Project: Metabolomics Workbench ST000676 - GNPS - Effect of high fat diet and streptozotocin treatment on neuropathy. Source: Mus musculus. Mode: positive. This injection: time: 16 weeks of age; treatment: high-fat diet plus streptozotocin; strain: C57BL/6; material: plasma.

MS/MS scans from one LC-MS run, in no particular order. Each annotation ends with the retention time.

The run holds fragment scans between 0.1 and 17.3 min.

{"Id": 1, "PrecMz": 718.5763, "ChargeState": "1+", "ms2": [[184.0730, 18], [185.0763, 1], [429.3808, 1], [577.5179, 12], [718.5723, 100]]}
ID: Likely formula C40H80NO7P ([M+H]+, ion C40H81NO7P+). Likely class: Glycerophospholipids. Elutes at 7.0 min.
Peaks: 184.0730 = C5H15NO4P+ | 577.5179 = C37H69O4+ | 718.5723 = precursor

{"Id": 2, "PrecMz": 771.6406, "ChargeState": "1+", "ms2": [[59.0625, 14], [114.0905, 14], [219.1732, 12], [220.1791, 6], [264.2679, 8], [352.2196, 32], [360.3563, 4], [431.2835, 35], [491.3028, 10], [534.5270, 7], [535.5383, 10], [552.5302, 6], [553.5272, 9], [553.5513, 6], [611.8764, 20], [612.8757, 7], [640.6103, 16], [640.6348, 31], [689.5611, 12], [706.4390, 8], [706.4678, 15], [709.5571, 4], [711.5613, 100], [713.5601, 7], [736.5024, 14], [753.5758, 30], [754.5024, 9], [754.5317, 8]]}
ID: Ion formula C51H83N2O3+; adduct and structure open. This ion alone may not settle the call. Elutes at 9.3 min.
Peaks: 114.0905 = C6H12NO+ | 219.1732 = C15H23O+ | 264.2679 = C18H34N+ | 352.2196 = C27H28+• | 431.2835 = C29H37NO2+• | 534.5270 = C35H68NO2+ | 553.5272 = C34H69N2O3+ | 553.5513 = C36H73O3+ | 711.5613 = C48H73NO3+• | 713.5601 = C47H73N2O3+ (loss of C4H10)

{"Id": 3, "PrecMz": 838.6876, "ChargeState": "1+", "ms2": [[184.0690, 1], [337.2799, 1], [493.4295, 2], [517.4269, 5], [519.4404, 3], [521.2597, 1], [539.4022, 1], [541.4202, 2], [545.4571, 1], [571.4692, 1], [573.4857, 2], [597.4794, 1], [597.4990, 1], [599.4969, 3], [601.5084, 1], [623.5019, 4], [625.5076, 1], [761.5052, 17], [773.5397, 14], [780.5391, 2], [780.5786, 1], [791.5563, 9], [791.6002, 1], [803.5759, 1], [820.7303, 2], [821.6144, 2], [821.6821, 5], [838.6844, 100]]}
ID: Level 3: TG 50:7 | C53H88O6 | [M+NH4]+. Elutes at 9.6 min.
Peaks: 493.4295 = C34H55NO+• | 517.4269 = C33H57O4+ | 519.4404 = C33H59O4+ | 545.4571 = C35H61O4+ | 571.4692 = C37H63O4+ | 573.4857 = C37H65O4+ | 623.5019 = C41H67O4+ | 838.6844 = precursor

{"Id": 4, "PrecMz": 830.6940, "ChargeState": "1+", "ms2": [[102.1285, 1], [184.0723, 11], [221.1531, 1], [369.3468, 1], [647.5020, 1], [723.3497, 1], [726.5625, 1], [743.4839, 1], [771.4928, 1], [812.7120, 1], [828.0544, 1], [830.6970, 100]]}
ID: ether phosphatidylcholine; PC O-40:1; C48H96NO7P; [M+H]+. Elutes at 8.7 min.
Peaks: 102.1285 = C6H16N+ | 184.0723 = C5H15NO4P+ | 221.1531 = C14H21O2+ | 647.5020 = C36H72O7P+ | 830.6970 = precursor

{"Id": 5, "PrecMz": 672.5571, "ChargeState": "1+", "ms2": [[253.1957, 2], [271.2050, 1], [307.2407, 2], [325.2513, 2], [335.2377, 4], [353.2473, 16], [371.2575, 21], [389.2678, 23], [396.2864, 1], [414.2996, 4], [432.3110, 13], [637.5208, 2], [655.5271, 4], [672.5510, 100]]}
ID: Formula only (level 4): ion C42H74NO5+; adduct uncertain. Elutes at 5.0 min.
Peaks: 253.1957 = C19H25+ | 271.2050 = C19H27O+ | 307.2407 = C23H31+ | 325.2513 = C23H33O+ | 335.2377 = C24H31O+ | 353.2473 = C24H33O2+ | 371.2575 = C24H35O3+ | 389.2678 = C24H37O4+ | 414.2996 = C26H40NO3+ | 432.3110 = C26H42NO4+ | 637.5208 = C42H69O4+ (loss of H2O + NH3) | 655.5271 = C42H71O5+ (loss of NH3) | 672.5510 = precursor

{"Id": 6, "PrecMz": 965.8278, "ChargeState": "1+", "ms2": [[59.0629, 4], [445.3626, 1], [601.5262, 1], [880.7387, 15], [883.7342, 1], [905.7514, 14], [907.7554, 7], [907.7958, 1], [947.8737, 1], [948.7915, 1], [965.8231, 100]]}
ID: Ion formula C61H109N2O6+; adduct and structure open. This ion alone may not settle the call. Elutes at 10.5 min.
Peaks: 445.3626 = C24H49N2O5+ | 880.7387 = C56H98NO6+ (loss of C5H11N) | 905.7514 = C58H99NO6+• | 907.7554 = C57H99N2O6+ (loss of C4H10) | 965.8231 = precursor

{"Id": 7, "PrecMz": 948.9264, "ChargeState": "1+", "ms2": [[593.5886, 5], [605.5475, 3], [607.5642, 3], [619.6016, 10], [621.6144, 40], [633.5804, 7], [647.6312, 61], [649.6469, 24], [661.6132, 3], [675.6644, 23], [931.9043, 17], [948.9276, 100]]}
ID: Tentative composition C61H122NO5+. Elutes at 12.1 min.
Peaks: 593.5886 = C39H77O3+ | 607.5642 = C39H75O4+ | 619.6016 = C41H79O3+ | 621.6144 = C41H81O3+ | 647.6312 = C43H83O3+ | 649.6469 = C43H85O3+ | 675.6644 = C45H87O3+ | 931.9043 = C61H119O5+ (loss of NH3) | 948.9276 = precursor

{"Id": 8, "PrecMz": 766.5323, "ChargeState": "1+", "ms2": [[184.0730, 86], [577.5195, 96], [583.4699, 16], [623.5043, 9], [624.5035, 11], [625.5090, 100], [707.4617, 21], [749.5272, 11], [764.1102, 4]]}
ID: Ion formula C41H78NNaO8P+; adduct and structure open. Likely class: Glycerophospholipids. Elutes at 6.0 min.
Peaks: 707.4617 = C38H69NaO8P+ (loss of C3H9N)

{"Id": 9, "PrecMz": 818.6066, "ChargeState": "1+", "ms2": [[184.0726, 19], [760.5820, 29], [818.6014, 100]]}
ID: [M+H]+ of PC O-40:7, C48H84NO7P (rule-based lipid annotation). Elutes at 6.6 min.
Peaks: 184.0726 = C5H15NO4P+ | 818.6014 = precursor

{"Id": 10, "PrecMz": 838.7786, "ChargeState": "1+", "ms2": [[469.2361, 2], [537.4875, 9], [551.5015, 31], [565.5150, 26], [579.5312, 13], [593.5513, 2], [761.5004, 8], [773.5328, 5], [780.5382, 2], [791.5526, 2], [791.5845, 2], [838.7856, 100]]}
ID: Likely formula C52H100O6 ([M+NH4]+, ion C52H104NO6+). Likely class: Glycerolipids. Elutes at 10.8 min.
Peaks: 537.4875 = C34H65O4+ | 551.5015 = C35H67O4+ | 565.5150 = C36H69O4+ | 579.5312 = C37H71O4+ | 593.5513 = C38H73O4+ | 838.7856 = precursor

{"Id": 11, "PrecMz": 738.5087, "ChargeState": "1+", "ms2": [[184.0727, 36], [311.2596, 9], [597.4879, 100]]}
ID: Ion formula C41H73NO8P+; adduct and structure open. Likely class: Glycerophospholipids. Elutes at 5.9 min.
Peaks: 184.0727 = C5H15NO4P+ | 311.2596 = C19H35O3+ | 597.4879 = C39H65O4+

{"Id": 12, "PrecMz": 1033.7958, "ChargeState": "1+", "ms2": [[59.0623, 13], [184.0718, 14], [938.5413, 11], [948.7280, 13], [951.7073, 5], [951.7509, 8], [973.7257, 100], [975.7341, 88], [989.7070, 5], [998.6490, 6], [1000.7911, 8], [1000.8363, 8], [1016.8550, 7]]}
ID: Ion formula C67H105N2O6+; adduct and structure open. This ion alone may not settle the call. Elutes at 9.9 min.
Peaks: 184.0718 = C9H12O4+• | 948.7280 = C66H94NO3+ (loss of CH11NO3) | 951.7509 = C62H99N2O5+ (loss of C5H6O) | 973.7257 = C65H97O6+ (loss of C2H8N2) | 975.7341 = C64H97NO6+•

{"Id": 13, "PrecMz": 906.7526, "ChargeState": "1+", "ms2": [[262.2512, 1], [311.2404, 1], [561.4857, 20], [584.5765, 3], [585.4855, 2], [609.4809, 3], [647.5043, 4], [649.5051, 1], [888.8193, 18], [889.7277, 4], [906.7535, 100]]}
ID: Likely formula C58H96O6 ([M+NH4]+, ion C58H100NO6+). Likely class: Glycerolipids. Elutes at 10.1 min.
Peaks: 262.2512 = C18H32N+ | 561.4857 = C36H65O4+ | 584.5765 = C40H74NO+ | 585.4855 = C38H65O4+ | 647.5043 = C43H67O4+ | 889.7277 = C58H97O6+ (loss of NH3) | 906.7535 = precursor
